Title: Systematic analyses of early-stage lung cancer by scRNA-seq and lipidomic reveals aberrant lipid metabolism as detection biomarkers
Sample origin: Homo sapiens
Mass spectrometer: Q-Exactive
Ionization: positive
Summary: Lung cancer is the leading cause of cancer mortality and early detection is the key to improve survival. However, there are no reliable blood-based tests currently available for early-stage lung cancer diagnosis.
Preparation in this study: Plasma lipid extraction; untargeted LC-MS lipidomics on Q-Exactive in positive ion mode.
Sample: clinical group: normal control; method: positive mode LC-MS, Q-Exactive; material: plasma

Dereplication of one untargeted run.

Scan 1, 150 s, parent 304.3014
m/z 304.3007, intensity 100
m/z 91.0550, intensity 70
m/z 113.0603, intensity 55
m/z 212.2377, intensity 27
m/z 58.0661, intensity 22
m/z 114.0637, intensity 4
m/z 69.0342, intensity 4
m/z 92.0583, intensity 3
[M]+ of C21H38N: Benzododecinium, CCCCCCCCCCCC[N+](C)(C)Cc1ccccc1, or an isomer much like it. Likely class: Benzene and substituted derivatives. Confidence 0.99.
Candidates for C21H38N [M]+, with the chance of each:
- Benzododecinium, CCCCCCCCCCCC[N+](C)(C)Cc1ccccc1: 0.99
- something else: 0.01
Peak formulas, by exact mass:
- 58.0661 C3H8N+
- 91.0550 C7H7+
- 212.2377 C14H30N+ (C7H8 lost)
- 304.3007 C21H38N+ precursor

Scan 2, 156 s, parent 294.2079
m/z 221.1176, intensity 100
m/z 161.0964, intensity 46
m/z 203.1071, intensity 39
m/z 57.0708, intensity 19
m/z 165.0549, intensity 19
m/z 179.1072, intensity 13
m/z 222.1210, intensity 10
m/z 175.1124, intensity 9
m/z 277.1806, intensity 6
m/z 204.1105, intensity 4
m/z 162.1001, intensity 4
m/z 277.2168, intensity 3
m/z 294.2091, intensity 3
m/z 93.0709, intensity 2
Ion formula C17H28NO3+; adduct and structure open. Confidence 1.00.
Peak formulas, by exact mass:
- 57.0708 C4H9+
- 161.0964 C11H13O+
- 165.0549 C9H9O3+
- 175.1124 C12H15O+
- 179.1072 C11H15O2+
- 221.1176 C13H17O3+ (C4H11N lost)
- 277.1806 C17H25O3+ (NH3 lost)
- 294.2091 C17H28NO3+ precursor

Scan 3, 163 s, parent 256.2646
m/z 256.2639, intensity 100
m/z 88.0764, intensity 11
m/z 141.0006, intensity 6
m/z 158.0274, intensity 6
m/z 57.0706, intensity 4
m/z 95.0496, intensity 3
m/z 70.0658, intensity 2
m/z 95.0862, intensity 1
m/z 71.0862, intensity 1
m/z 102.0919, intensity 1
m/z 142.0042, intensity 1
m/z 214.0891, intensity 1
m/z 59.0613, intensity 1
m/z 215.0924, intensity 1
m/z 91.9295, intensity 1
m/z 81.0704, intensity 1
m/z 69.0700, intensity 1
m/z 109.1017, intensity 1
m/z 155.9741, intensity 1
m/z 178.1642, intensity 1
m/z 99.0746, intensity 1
C16H34NO+; most likely C16H33NO as [M+H]+. No structure assigned. Confidence 0.93.
Candidates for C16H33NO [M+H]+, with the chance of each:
- 4-Dodecylmorpholine, CCCCCCCCCCCCN1CCOCC1: 0.10
- Palmitamide, CCCCCCCCCCCCCCCC(N)=O: 0.10
- something else: 0.80
Peak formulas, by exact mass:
- 57.0706 C4H9+
- 69.0700 C5H9+
- 70.0658 C4H8N+
- 71.0862 C5H11+
- 81.0704 C6H9+
- 88.0764 C4H10NO+
- 95.0862 C7H11+
- 102.0919 C5H12NO+
- 109.1017 C8H13+
- 256.2639 C16H34NO+ precursor

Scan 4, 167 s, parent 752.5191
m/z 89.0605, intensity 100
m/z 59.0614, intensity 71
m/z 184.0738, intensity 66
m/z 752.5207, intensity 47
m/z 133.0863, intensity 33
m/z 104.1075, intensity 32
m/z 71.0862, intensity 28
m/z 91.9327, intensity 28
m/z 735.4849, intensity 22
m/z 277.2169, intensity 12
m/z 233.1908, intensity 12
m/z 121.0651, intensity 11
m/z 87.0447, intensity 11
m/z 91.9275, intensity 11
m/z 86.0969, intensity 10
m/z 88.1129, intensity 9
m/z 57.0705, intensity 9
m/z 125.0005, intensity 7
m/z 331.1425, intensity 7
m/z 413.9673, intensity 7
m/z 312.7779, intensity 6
Lipid: PC 34:5 (C42H74NO8P, [M+H]+). Only the total of carbons and double bonds is known.
Peak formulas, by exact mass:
- 57.0705 C4H9+
- 71.0862 C5H11+
- 86.0969 C5H12N+
- 87.0447 C4H7O2+
- 88.1129 C5H14N+
- 104.1075 C5H14NO+
- 121.0651 C8H9O+
- 125.0005 C2H6O4P+
- 233.1908 C16H25O+
- 277.2169 C18H29O2+
- 752.5207 C42H75NO8P+ precursor

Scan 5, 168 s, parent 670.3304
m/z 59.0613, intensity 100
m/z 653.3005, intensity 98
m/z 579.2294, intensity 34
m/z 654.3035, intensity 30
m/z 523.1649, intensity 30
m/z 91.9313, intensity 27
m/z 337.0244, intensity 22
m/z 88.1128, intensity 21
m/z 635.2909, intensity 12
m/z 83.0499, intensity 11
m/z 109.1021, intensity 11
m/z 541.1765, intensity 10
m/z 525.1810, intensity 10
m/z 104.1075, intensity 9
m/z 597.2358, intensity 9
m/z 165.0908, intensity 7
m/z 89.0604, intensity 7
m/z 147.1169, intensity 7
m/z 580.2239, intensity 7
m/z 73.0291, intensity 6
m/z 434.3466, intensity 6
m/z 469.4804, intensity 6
Formula only (level 4): ion C35H41FN9O4+; adduct uncertain.
Peak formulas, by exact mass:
- 59.0613 C2H7N2+
- 73.0291 C3H5O2+
- 83.0499 C5H7O+
- 88.1128 C5H14N+
- 104.1075 C5H14NO+
- 109.1021 C8H13+
- 147.1169 C11H15+
- 525.1810 C27H22FN8O3+
- 541.1765 C27H22FN8O4+
- 597.2358 C31H30FN8O4+ (C4H11N lost)
- 635.2909 C35H36FN8O3+ (H2O + NH3 lost)
- 653.3005 C35H38FN8O4+ (NH3 lost)

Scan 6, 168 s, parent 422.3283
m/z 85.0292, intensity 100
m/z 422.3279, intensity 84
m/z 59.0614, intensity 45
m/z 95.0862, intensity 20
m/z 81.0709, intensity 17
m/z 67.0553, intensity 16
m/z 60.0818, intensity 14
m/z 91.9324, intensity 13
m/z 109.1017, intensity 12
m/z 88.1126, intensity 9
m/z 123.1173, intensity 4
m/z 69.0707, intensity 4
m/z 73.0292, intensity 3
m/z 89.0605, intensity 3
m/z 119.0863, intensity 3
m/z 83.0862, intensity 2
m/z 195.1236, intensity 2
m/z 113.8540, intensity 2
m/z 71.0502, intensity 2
Ion formula C25H44NO4+; adduct and structure open. Confidence 1.00.
Peak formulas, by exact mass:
- 60.0818 C3H10N+
- 67.0553 C5H7+
- 81.0709 C6H9+
- 85.0292 C4H5O2+
- 88.1126 C5H14N+
- 95.0862 C7H11+
- 109.1017 C8H13+
- 123.1173 C9H15+
- 422.3279 C25H44NO4+ precursor

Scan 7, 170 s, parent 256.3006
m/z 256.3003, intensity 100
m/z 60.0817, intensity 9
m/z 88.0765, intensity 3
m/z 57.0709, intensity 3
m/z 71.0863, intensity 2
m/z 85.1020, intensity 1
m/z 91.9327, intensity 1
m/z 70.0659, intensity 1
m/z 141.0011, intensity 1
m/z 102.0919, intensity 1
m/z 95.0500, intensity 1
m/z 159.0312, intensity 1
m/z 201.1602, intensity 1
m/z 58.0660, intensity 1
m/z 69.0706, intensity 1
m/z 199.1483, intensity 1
Ion formula C17H38N+; adduct and structure open. Likely class: Organonitrogen compounds. Confidence 1.00.
Peak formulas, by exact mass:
- 57.0709 C4H9+
- 58.0660 C3H8N+
- 60.0817 C3H10N+
- 69.0706 C5H9+
- 71.0863 C5H11+
- 85.1020 C6H13+
- 256.3003 C17H38N+ precursor

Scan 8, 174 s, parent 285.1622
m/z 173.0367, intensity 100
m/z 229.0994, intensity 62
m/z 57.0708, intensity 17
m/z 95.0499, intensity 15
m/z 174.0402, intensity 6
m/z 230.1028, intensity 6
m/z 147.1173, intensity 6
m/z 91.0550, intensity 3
C15H26O3P+; most likely C15H25O3P as [M+H]+. No structure assigned. Confidence 0.98.
Candidates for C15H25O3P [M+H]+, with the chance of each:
- (2,4-ditert-butylphenoxy)-methylphosphinic acid, CC(C)(C)c1ccc(OP(C)(=O)O)c(C(C)(C)C)c1: 0.32
- (2,4-ditert-butylphenyl) methyl hydrogen phosphite, COP(O)Oc1ccc(C(C)(C)C)cc1C(C)(C)C: 0.18
- something else: 0.50
Peak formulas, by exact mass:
- 57.0708 C4H9+
- 147.1173 C11H15+
- 173.0367 C7H10O3P+
- 229.0994 C11H18O3P+ (C4H8 lost)
